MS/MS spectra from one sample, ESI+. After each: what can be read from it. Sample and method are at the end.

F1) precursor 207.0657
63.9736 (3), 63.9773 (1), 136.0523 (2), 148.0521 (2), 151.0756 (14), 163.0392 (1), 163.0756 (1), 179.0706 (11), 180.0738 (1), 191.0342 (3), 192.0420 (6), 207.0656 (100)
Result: Losses: CO (carbon monoxide) to 179.0706. [M+H]+, C11H10O4, c1(=O)ccc2cc(OC)c(OC)cc2o1, Scoparone [level 2] Stereochemistry is not determined. Eluted at 155 s.

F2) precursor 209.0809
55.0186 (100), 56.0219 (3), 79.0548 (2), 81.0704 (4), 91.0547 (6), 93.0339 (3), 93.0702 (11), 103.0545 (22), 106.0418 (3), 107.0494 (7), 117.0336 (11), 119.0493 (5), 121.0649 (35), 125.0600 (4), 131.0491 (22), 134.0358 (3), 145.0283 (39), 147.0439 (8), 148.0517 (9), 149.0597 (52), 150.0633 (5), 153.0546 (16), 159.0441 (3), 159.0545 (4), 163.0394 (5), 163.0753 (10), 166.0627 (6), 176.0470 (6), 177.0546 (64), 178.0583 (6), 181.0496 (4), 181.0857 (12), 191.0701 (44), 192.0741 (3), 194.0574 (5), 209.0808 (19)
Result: Neutral losses: CH4O (methanol) to 177.0546. Diagnostic: 177.0546 feruloyl acylium. Putatively Sinapaldehyde (C11H12O4, [M+H]+): COc1cc(C=CC=O)cc(OC)c1O. Eluted at 140 s.

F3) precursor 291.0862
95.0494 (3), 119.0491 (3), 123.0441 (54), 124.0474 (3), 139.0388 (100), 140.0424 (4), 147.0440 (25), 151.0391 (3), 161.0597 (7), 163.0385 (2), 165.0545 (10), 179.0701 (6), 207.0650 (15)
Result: Fragments: 207.0650 C11H11O4+, 165.0545 C9H9O3+, 161.0597 C10H9O2+, 147.0440 C9H7O2+, 139.0388 C7H7O3+, 123.0441 C7H7O2+. [M+H]+ of epicatechin (C15H14O6); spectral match. Oc1cc(O)c2c(c1)OC(c1ccc(O)c(O)c1)C(O)C2 The spectrum does not separate it from 3`,4,4`,5,7-Pentahydroxyflavan (Oc1cc(O)c2c(c1)OC(c1ccc(O)c(O)c1)CC2O). Eluted at 91 s.

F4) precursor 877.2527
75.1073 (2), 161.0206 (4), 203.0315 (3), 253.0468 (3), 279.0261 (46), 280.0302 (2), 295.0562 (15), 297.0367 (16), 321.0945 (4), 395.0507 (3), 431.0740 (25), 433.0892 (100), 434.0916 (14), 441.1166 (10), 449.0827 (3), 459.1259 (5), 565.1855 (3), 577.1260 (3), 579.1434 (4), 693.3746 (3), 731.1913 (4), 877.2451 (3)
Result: Unknown. Eluted at 93 s.

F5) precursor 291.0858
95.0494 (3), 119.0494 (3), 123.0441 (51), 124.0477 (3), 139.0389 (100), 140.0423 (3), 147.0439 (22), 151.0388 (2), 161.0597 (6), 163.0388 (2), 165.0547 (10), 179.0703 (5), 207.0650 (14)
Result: Fragments: 207.0650 C11H11O4+, 165.0547 C9H9O3+, 161.0597 C10H9O2+, 147.0439 C9H7O2+, 139.0389 C7H7O3+, 123.0441 C7H7O2+. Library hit: epicatechin; C15H14O6; [M+H]+; Oc1cc(O)c2c(c1)OC(c1ccc(O)c(O)c1)C(O)C2. Alternative with the same formula: 3`,4,4`,5,7-Pentahydroxyflavan (Oc1cc(O)c2c(c1)OC(c1ccc(O)c(O)c1)CC2O). Eluted at 88 s.

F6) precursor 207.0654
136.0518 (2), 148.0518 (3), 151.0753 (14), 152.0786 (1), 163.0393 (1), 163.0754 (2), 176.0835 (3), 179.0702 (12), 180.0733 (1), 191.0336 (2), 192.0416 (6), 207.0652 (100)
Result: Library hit: Scoparone; C11H10O4; [M+H]+; O(C)c1cc2oc(=O)ccc2cc1OC. Regioisomers cannot be ruled out by MS2. Eluted at 158 s.

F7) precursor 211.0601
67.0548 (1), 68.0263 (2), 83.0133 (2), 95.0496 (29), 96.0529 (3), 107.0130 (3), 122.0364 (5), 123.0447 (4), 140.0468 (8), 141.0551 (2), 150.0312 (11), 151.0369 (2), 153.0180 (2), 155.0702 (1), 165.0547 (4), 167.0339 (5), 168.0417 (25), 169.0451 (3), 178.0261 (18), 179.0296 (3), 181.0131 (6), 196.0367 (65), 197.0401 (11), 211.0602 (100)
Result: No annotation. Eluted at 161 s.

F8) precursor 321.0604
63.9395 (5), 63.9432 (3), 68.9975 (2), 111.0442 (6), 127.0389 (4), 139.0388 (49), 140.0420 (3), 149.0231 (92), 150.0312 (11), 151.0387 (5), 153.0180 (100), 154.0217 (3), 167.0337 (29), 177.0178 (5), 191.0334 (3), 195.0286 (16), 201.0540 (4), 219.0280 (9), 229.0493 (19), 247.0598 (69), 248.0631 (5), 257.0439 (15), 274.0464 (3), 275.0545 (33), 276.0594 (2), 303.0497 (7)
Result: C15H12O8, [M+H]+: Dihydromyricetin or an isomer (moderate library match). c1c(O)cc(O)c2c1OC(c1cc(O)c(O)c(O)c1)C(=O)C2O. Eluted at 105 s.

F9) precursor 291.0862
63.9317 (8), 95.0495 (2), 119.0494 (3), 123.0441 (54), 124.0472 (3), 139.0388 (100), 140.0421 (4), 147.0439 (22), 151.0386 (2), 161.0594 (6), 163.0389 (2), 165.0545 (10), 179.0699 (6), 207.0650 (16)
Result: Assigned ions: 139.0388 C7H7O3+, 123.0441 C7H7O2+. [M+H]+ of epicatechin (C15H14O6); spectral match. Oc1cc(O)c2c(c1)OC(c1ccc(O)c(O)c1)C(O)C2 Alternative with the same formula: 3`,4,4`,5,7-Pentahydroxyflavan (Oc1cc(O)c2c(c1)OC(c1ccc(O)c(O)c1)CC2O). Eluted at 95 s.

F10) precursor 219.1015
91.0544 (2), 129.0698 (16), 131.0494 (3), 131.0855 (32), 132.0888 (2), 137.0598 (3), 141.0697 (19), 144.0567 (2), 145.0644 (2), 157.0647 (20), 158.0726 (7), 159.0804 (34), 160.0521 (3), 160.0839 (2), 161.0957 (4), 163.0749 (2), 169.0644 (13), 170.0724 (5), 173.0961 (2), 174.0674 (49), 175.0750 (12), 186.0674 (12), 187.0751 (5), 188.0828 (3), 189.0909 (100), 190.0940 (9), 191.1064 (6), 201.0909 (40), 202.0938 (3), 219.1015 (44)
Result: No annotation. Eluted at 124 s.

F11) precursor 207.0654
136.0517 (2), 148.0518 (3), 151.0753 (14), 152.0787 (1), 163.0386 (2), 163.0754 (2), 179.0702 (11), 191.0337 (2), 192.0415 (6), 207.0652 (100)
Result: The precursor loses CO (carbon monoxide) to 179.0702. [M+H]+ of Scoparone (C11H10O4); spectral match. COc1cc2ccc(=O)oc2cc1OC Stereochemistry is not determined. Eluted at 161 s.

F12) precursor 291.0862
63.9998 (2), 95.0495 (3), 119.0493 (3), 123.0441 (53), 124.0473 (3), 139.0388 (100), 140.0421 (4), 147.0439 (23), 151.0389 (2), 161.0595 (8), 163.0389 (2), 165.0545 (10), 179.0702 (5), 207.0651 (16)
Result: Assigned ions: 147.0439 C9H7O2+, 139.0388 C7H7O3+, 123.0441 C7H7O2+. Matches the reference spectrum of epicatechin. Formula C15H14O6, ion [M+H]+, structure Oc1cc(O)c2c(c1)OC(c1ccc(O)c(O)c1)C(O)C2. Could also be 3`,4,4`,5,7-Pentahydroxyflavan (Oc1cc(O)c2c(c1)OC(c1ccc(O)c(O)c1)CC2O). Eluted at 85 s.

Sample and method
Organism or sample type: Euphorbiaceae
MS platform: Q-Exactive Plus
Preparation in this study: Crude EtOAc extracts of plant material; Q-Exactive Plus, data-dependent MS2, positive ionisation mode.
Extract: ethyl acetate
Material: plant crude extract
Method: Q-Exactive Plus, ddMS2, positive mode
Setting: New Caledonia
Title: New Caledonian Euphorbiaceae part1
Keywords: euphorbiaceae, new-caledonia
